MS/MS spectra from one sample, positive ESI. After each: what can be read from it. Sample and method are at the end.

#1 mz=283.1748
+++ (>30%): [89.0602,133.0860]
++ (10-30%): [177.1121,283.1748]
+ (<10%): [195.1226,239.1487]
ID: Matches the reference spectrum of Hexaethylene glycol. Formula C12H26O7, ion [M+H]+, structure OCCOCCOCCOCCOCCOCCO. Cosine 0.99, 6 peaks. Observed at 2.4 min.
Peaks: 89.0602 = C4H9O2+ (piece *CCOCCO); 133.0860 = C6H13O3+ (piece *CCOCCOCCO); 177.1121 = C8H17O4+ (piece *CCOCCOCCOCCO); 195.1226 = C8H19O5+ (piece *OCCOCCOCCOCCO); 239.1487 = C10H23O6+ loss of C2H4O; 283.1748 = C12H27O7+ (precursor)

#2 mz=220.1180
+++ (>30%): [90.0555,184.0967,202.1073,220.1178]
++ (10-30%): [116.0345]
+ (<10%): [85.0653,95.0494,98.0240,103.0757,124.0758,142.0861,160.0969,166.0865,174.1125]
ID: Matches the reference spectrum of pantothenic acid. Formula C9H17NO5, ion [M+H]+, structure N(CCC(=O)O)C(=O)C(O)C(C)(C)CO. Observed at 1.3 min.
Peaks: 85.0653 = C5H9O+; 90.0555 = C3H8NO2+; 95.0494 = C6H7O+; 98.0240 = C4H4NO2+; 103.0757 = C5H11O2+ (piece *C(O)C(C)(C)CO); 116.0345 = C4H6NO3+ (piece *C(=O)NCCC(=O)O); 124.0758 = C7H10NO+ loss of C2H8O4; 142.0861 = C7H12NO2+ loss of C2H6O3; 160.0969 = C7H14NO3+ (piece *CNC(=O)C(O)C(C)(C)CO); 166.0865 = C9H12NO2+ loss of 3 H2O; 174.1125 = C8H16NO3+ loss of CH2O2; 184.0967 = C9H14NO3+ loss of 2 H2O; 202.1073 = C9H16NO4+ loss of H2O; 220.1178 = C9H18NO5+ (precursor)

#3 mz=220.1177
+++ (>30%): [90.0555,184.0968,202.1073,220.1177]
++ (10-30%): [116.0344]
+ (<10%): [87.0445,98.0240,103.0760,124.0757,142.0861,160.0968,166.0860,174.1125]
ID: [M+H]+ of pantothenic acid (C9H17NO5); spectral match. CC(C)(CO)C(O)C(=O)NCCC(=O)O. Class: Organic oxygen compounds > Organooxygen compounds. Observed at 1.4 min.
Peaks: 90.0555 = C3H8NO2+; 98.0240 = C4H4NO2+; 103.0760 = C5H11O2+ (piece *C(O)C(C)(C)CO); 116.0344 = C4H6NO3+ (piece *C(=O)NCCC(=O)O); 124.0757 = C7H10NO+ loss of C2H8O4; 142.0861 = C7H12NO2+ loss of C2H6O3; 160.0968 = C7H14NO3+ (piece *CNC(=O)C(O)C(C)(C)CO); 166.0860 = C9H12NO2+ loss of 3 H2O; 174.1125 = C8H16NO3+ loss of CH2O2; 184.0968 = C9H14NO3+ loss of 2 H2O; 202.1073 = C9H16NO4+ loss of H2O; 220.1177 = C9H18NO5+ (precursor)

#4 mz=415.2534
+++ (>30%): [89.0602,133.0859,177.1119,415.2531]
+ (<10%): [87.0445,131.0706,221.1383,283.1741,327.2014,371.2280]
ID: C18H38O10, seen as [M+H]+. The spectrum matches Nonaethylene glycol, OCCOCCOCCOCCOCCOCCOCCOCCOCCO (MSI level 2). Isomers are not excluded. Observed at 3.1 min.
Peaks: 87.0445 = C4H7O2+; 89.0602 = C4H9O2+ (piece *CCOCCO); 131.0706 = C6H11O3+; 133.0859 = C6H13O3+ (piece *CCOCCOCCO); 177.1119 = C8H17O4+ (piece *CCOCCOCCOCCO); 221.1383 = C10H21O5+ (piece *CCOCCOCCOCCOCCO); 327.2014 = C14H31O8+ (piece *OCCOCCOCCOCCOCCOCCOCCO); 371.2280 = C16H35O9+ loss of C2H4O; 415.2531 = C18H39O10+ (precursor)

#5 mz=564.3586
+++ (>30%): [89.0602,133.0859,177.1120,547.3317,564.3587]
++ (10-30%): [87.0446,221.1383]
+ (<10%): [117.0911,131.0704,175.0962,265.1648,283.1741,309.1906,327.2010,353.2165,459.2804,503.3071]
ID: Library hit: dodecaethylene glycol; C24H50O13; [M+NH4]+; OCCOCCOCCOCCOCCOCCOCCOCCOCCOCCOCCOCCO. No standard was run, so an isomer is possible. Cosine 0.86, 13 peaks. Observed at 3.4 min.
Peaks: 87.0446 = C4H7O2+; 89.0602 = C4H9O2+ (piece *CCOCCO); 117.0911 = C6H13O2+; 131.0704 = C6H11O3+; 133.0859 = C6H13O3+ (piece *CCOCCOCCO); 175.0962 = C8H15O4+; 177.1120 = C8H17O4+ (piece *CCOCCOCCOCCO); 221.1383 = C10H21O5+ (piece *CCOCCOCCOCCOCCO); 265.1648 = C12H25O6+ (piece *CCOCCOCCOCCOCCOCCO); 309.1906 = C14H29O7+ (piece *CCOCCOCCOCCOCCOCCOCCO); 503.3071 = C22H47O12+ (piece *OCCOCCOCCOCCOCCOCCOCCOCCOCCOCCOCCO); 547.3317 = C24H51O13+ loss of NH3; 564.3587 = C24H54NO13+ (precursor)

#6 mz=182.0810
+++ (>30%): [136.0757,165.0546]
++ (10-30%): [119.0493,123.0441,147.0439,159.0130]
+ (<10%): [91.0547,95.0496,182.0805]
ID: Neutral formula C9H11NO3 ([M+H]+); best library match Tyrosine, SMILES NC(Cc1ccc(O)cc1)C(=O)O. Compound class: Organic acids and derivatives / Carboxylic acids and derivatives. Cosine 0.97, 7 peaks. Observed at 0.6 min.
Peaks: 91.0547 = C7H7+ loss of C2H5NO3; 95.0496 = C6H7O+ loss of C3H5NO2; 119.0493 = C8H7O+ loss of CH5NO2; 123.0441 = C7H7O2+ loss of C2H5NO; 136.0757 = C8H10NO+ loss of CH2O2; 147.0439 = C9H7O2+ loss of H2O + NH3; 165.0546 = C9H9O3+ loss of NH3; 182.0805 = C9H12NO3+ (precursor)

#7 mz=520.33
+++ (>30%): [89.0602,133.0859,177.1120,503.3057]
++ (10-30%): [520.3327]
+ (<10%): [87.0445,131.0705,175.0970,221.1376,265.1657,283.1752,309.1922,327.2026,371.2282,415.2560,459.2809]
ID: Formula C22H46O12, ion [M+NH4]+. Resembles undecaethylene glycol (C(COCCOCCOCCOCCOCCO)OCCOCCOCCOCCOCCO) but not peak for peak; possibly an isomer. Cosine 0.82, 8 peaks. Observed at 3.3 min.
Peaks: 87.0445 = C4H7O2+; 89.0602 = C4H9O2+; 131.0705 = C6H11O3+; 133.0859 = C6H13O3+; 175.0970 = C8H15O4+; 177.1120 = C8H17O4+; 221.1376 = C10H21O5+; 503.3057 = C22H47O12+ loss of NH3; 520.3327 = C22H50NO12+ (precursor)

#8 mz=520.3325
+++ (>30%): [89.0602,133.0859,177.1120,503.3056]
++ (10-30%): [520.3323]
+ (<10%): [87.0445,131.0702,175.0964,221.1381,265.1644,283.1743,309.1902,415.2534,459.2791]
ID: Tentative: undecaethylene glycol (C22H46O12, [M+NH4]+), OCCOCCOCCOCCOCCOCCOCCOCCOCCOCCOCCO, or a close isomer. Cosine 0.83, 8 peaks. Observed at 3.2 min.
Peaks: 87.0445 = C4H7O2+; 89.0602 = C4H9O2+; 131.0702 = C6H11O3+; 133.0859 = C6H13O3+; 175.0964 = C8H15O4+; 177.1120 = C8H17O4+; 221.1381 = C10H21O5+; 503.3056 = C22H47O12+ loss of NH3; 520.3323 = C22H50NO12+ (precursor)

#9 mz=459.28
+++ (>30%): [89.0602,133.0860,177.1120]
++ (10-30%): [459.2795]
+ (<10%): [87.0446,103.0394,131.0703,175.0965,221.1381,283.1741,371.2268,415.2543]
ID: Level 3: C20H42O11 | [M+H]+ | decaethylene glycol or isomer | OCCOCCOCCOCCOCCOCCOCCOCCOCCOCCO. Observed at 3.3 min.
Peaks: 87.0446 = C4H7O2+; 89.0602 = C4H9O2+; 131.0703 = C6H11O3+; 133.0860 = C6H13O3+; 175.0965 = C8H15O4+; 177.1120 = C8H17O4+; 221.1381 = C10H21O5+; 371.2268 = C16H35O9+ loss of C4H8O2; 415.2543 = C18H39O10+ loss of C2H4O; 459.2795 = C20H43O11+ (precursor)

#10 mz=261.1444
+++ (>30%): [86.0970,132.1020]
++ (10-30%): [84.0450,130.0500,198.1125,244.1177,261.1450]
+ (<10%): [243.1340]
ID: Neutral formula C11H20N2O5 ([M+H]+); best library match gamma-Glutamylleucine, SMILES CC(C)CC(NC(=O)CCC(N)C(=O)O)C(=O)O. Stereochemistry is not determined. Compound class: Organic acids and derivatives > Carboxylic acids and derivatives. Observed at 2.0 min.
Peaks: 84.0450 = C4H6NO+; 86.0970 = C5H12N+; 130.0500 = C5H8NO3+; 132.1020 = C6H14NO2+; 198.1125 = C10H16NO3+ loss of CH5NO2; 243.1340 = C11H19N2O4+ loss of H2O; 244.1177 = C11H18NO5+ loss of NH3; 261.1450 = C11H21N2O5+ (precursor)

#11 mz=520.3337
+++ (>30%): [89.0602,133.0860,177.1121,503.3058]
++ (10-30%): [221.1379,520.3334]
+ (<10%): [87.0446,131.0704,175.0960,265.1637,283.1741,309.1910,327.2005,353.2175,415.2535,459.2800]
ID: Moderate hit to undecaethylene glycol, OCCOCCOCCOCCOCCOCCOCCOCCOCCOCCOCCO; C22H46O12 as [M+NH4]+. The formula is firmer than the structure. Belongs to Organic oxygen compounds > Organooxygen compounds. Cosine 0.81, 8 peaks. Observed at 3.5 min.
Peaks: 87.0446 = C4H7O2+; 89.0602 = C4H9O2+; 131.0704 = C6H11O3+; 133.0860 = C6H13O3+; 175.0960 = C8H15O4+; 177.1121 = C8H17O4+; 221.1379 = C10H21O5+; 503.3058 = C22H47O12+ loss of NH3; 520.3334 = C22H50NO12+ (precursor)

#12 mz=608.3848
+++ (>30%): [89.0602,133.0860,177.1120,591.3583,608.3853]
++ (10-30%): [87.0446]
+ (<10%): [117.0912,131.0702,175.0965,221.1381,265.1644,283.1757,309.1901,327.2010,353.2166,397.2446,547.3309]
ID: Tentative: HO-PEG13-OH (C26H54O14, [M+NH4]+), OCCOCCOCCOCCOCCOCCOCCOCCOCCOCCOCCOCCOCCO, or a close isomer. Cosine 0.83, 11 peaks. Observed at 3.5 min.
Peaks: 87.0446 = C4H7O2+; 89.0602 = C4H9O2+; 117.0912 = C6H13O2+; 133.0860 = C6H13O3+; 177.1120 = C8H17O4+; 221.1381 = C10H21O5+; 265.1644 = C12H25O6+; 309.1901 = C14H29O7+; 608.3853 = C26H58NO14+ (precursor)

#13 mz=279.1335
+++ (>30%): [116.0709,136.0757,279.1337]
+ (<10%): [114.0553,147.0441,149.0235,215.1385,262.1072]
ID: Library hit: tyrosyl-proline; C14H18N2O4; [M+H]+; NC(Cc1ccc(O)cc1)C(=O)N1CCCC1C(=O)O. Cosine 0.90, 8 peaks. Observed at 1.3 min.
Peaks: 114.0553 = C5H8NO2+ (piece *N1CCCC1C(=O)O); 116.0709 = C5H10NO2+ (piece *N1CCCC1C(=O)O); 136.0757 = C8H10NO+ tyrosine immonium; 147.0441 = C9H7O2+; 262.1072 = C14H16NO4+ loss of NH3; 279.1337 = C14H19N2O4+ (precursor)

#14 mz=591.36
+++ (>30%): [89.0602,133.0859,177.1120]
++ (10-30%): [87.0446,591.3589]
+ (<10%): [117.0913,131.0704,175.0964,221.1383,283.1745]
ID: C26H54O14, seen as [M+H]+. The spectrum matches HO-PEG13-OH, OCCOCCOCCOCCOCCOCCOCCOCCOCCOCCOCCOCCOCCO (MSI level 2). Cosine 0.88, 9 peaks. Possibly an in-source product of scan 12. Observed at 3.5 min.
Peaks: 87.0446 = C4H7O2+; 89.0602 = C4H9O2+ (piece *CCOCCO); 117.0913 = C6H13O2+; 131.0704 = C6H11O3+; 133.0859 = C6H13O3+ (piece *CCOCCOCCO); 175.0964 = C8H15O4+; 177.1120 = C8H17O4+ (piece *CCOCCOCCOCCO); 221.1383 = C10H21O5+ (piece *CCOCCOCCOCCOCCO); 591.3589 = C26H55O14+ (precursor)

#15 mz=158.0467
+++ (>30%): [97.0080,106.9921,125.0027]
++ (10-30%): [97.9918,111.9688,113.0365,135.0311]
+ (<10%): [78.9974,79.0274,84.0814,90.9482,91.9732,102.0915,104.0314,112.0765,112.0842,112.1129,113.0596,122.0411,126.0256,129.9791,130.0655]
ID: Unassigned. Observed at 2.1 min.

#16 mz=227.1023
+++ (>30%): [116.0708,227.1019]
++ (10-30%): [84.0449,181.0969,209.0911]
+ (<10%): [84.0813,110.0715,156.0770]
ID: Tentative: PyroGlu-Pro (C10H14N2O4, [M+H]+), O=C1CCC(C(=O)N2CCCC2C(=O)O)N1, or a close isomer. Compound class: Organic acids and derivatives / Carboxylic acids and derivatives. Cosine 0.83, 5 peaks. Observed at 0.7 min.
Peaks: 84.0449 = C4H6NO+; 84.0813 = C5H10N+; 116.0708 = C5H10NO2+; 181.0969 = C9H13N2O2+ loss of CH2O2; 227.1019 = C10H15N2O4+ (precursor)

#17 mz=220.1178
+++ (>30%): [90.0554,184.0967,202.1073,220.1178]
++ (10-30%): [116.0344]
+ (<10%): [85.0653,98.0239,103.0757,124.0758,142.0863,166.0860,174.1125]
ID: [M+H]+ of pantothenic acid (C9H17NO5); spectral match. CC(C)(CO)C(O)C(=O)NCCC(=O)O. Observed at 1.0 min.
Peaks: 85.0653 = C5H9O+; 90.0554 = C3H8NO2+; 98.0239 = C4H4NO2+; 103.0757 = C5H11O2+ (piece *C(O)C(C)(C)CO); 116.0344 = C4H6NO3+ (piece *C(=O)NCCC(=O)O); 124.0758 = C7H10NO+ loss of C2H8O4; 142.0863 = C7H12NO2+ loss of C2H6O3; 166.0860 = C9H12NO2+ loss of 3 H2O; 174.1125 = C8H16NO3+ loss of CH2O2; 184.0967 = C9H14NO3+ loss of 2 H2O; 202.1073 = C9H16NO4+ loss of H2O; 220.1178 = C9H18NO5+ (precursor)

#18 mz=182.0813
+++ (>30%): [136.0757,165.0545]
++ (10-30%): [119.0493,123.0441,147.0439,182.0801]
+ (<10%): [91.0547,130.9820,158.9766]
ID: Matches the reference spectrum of Tyrosine. Formula C9H11NO3, ion [M+H]+, structure NC(Cc1ccc(O)cc1)C(=O)O. Isomers are not excluded. Belongs to Carboxylic acids and derivatives. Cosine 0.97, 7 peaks. Observed at 1.1 min.
Peaks: 91.0547 = C7H7+ loss of C2H5NO3; 119.0493 = C8H7O+ loss of CH5NO2; 123.0441 = C7H7O2+ loss of C2H5NO; 136.0757 = C8H10NO+ loss of CH2O2; 147.0439 = C9H7O2+ loss of H2O + NH3; 165.0545 = C9H9O3+ loss of NH3; 182.0801 = C9H12NO3+ (precursor)

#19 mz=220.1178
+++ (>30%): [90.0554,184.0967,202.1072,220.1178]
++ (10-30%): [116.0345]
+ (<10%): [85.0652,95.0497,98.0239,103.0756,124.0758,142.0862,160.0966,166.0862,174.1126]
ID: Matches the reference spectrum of pantothenic acid. Formula C9H17NO5, ion [M+H]+, structure CC(C)(CO)C(O)C(=O)NCCC(=O)O. Observed at 1.1 min.
Peaks: 85.0652 = C5H9O+; 90.0554 = C3H8NO2+; 95.0497 = C6H7O+; 98.0239 = C4H4NO2+; 103.0756 = C5H11O2+ (piece *C(O)C(C)(C)CO); 116.0345 = C4H6NO3+ (piece *C(=O)NCCC(=O)O); 124.0758 = C7H10NO+ loss of C2H8O4; 142.0862 = C7H12NO2+ loss of C2H6O3; 160.0966 = C7H14NO3+ (piece *CNC(=O)C(O)C(C)(C)CO); 166.0862 = C9H12NO2+ loss of 3 H2O; 174.1126 = C8H16NO3+ loss of CH2O2; 184.0967 = C9H14NO3+ loss of 2 H2O; 202.1072 = C9H16NO4+ loss of H2O; 220.1178 = C9H18NO5+ (precursor)

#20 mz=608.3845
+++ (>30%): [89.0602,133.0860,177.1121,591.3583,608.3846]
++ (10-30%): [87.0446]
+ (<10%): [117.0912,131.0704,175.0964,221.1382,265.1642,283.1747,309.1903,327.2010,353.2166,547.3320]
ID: Formula C26H54O14, ion [M+NH4]+. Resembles HO-PEG13-OH (OCCOCCOCCOCCOCCOCCOCCOCCOCCOCCOCCOCCOCCO) but not peak for peak; possibly an isomer. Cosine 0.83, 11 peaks. Observed at 3.4 min.
Peaks: 87.0446 = C4H7O2+; 89.0602 = C4H9O2+; 117.0912 = C6H13O2+; 133.0860 = C6H13O3+; 177.1121 = C8H17O4+; 221.1382 = C10H21O5+; 265.1642 = C12H25O6+; 309.1903 = C14H29O7+; 608.3846 = C26H58NO14+ (precursor)

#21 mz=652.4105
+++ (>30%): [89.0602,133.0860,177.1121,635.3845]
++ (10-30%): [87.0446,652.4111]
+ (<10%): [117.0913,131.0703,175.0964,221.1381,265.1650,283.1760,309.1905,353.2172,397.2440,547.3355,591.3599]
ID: Tentative: HO-PEG14-OH (C28H58O15, [M+NH4]+), OCCOCCOCCOCCOCCOCCOCCOCCOCCOCCOCCOCCOCCOCCO, or a close isomer. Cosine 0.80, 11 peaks. Observed at 3.5 min.
Peaks: 87.0446 = C4H7O2+; 89.0602 = C4H9O2+; 117.0913 = C6H13O2+; 131.0703 = C6H11O3+; 133.0860 = C6H13O3+; 175.0964 = C8H15O4+; 177.1121 = C8H17O4+; 221.1381 = C10H21O5+; 353.2172 = C16H33O8+; 652.4111 = C28H62NO15+ (precursor)

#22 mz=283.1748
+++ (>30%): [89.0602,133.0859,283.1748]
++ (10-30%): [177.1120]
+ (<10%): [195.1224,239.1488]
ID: [M+H]+ of Hexaethylene glycol (C12H26O7); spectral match. O(CCO)CCOCCOCCOCCOCCO Regioisomers cannot be ruled out by MS2. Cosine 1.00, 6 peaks. Observed at 2.5 min.
Peaks: 89.0602 = C4H9O2+ (piece *CCOCCO); 133.0859 = C6H13O3+ (piece *CCOCCOCCO); 177.1120 = C8H17O4+ (piece *CCOCCOCCOCCO); 195.1224 = C8H19O5+ (piece *OCCOCCOCCOCCO); 239.1488 = C10H23O6+ loss of C2H4O; 283.1748 = C12H27O7+ (precursor)

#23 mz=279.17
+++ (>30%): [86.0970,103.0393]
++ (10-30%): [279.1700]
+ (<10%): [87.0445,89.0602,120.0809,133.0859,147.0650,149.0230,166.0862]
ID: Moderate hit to H-Leu-Phe-OH, CC(C)CC(N)C(=O)NC(Cc1ccccc1)C(=O)O; C15H22N2O3 as [M+H]+. The formula is firmer than the structure. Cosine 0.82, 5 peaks. Observed at 3.1 min.
Peaks: 86.0970 = C5H12N+; 120.0809 = C8H10N+; 149.0230 = C8H5O3+; 166.0862 = C9H12NO2+; 279.1700 = C15H23N2O3+ (precursor)

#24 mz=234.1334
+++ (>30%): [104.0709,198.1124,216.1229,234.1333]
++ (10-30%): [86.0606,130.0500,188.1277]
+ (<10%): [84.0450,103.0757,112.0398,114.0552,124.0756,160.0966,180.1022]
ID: [M+H]+ of C10H19NO5. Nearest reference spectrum Hopantenic acid, CC(C)(CO)C(O)C(=O)NCCCC(=O)O; the fit is partial, so an isomer is as likely. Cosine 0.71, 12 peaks. Observed at 2.0 min.
Peaks: 84.0450 = C4H6NO+; 86.0606 = C4H8NO+; 103.0757 = C5H11O2+; 104.0709 = C4H10NO2+; 112.0398 = C5H6NO2+; 130.0500 = C5H8NO3+; 180.1022 = C10H14NO2+ loss of 3 H2O; 198.1124 = C10H16NO3+ loss of 2 H2O; 216.1229 = C10H18NO4+ loss of H2O; 234.1333 = C10H20NO5+ (precursor)

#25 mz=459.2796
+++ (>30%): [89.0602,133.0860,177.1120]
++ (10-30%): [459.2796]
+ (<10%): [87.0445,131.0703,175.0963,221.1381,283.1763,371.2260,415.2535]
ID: [M+H]+ of C20H42O11. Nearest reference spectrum decaethylene glycol, OCCOCCOCCOCCOCCOCCOCCOCCOCCOCCO; the fit is partial, so an isomer is as likely. Observed at 3.2 min.
Peaks: 87.0445 = C4H7O2+; 89.0602 = C4H9O2+; 131.0703 = C6H11O3+; 133.0860 = C6H13O3+; 175.0963 = C8H15O4+; 177.1120 = C8H17O4+; 221.1381 = C10H21O5+; 283.1763 = C12H27O7+; 415.2535 = C18H39O10+ loss of C2H4O; 459.2796 = C20H43O11+ (precursor)

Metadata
Species: Homo sapiens
MS platform: Q Exactive
Material: feces
Method: Q Exactive
Project: AMG SeedGrant
Repository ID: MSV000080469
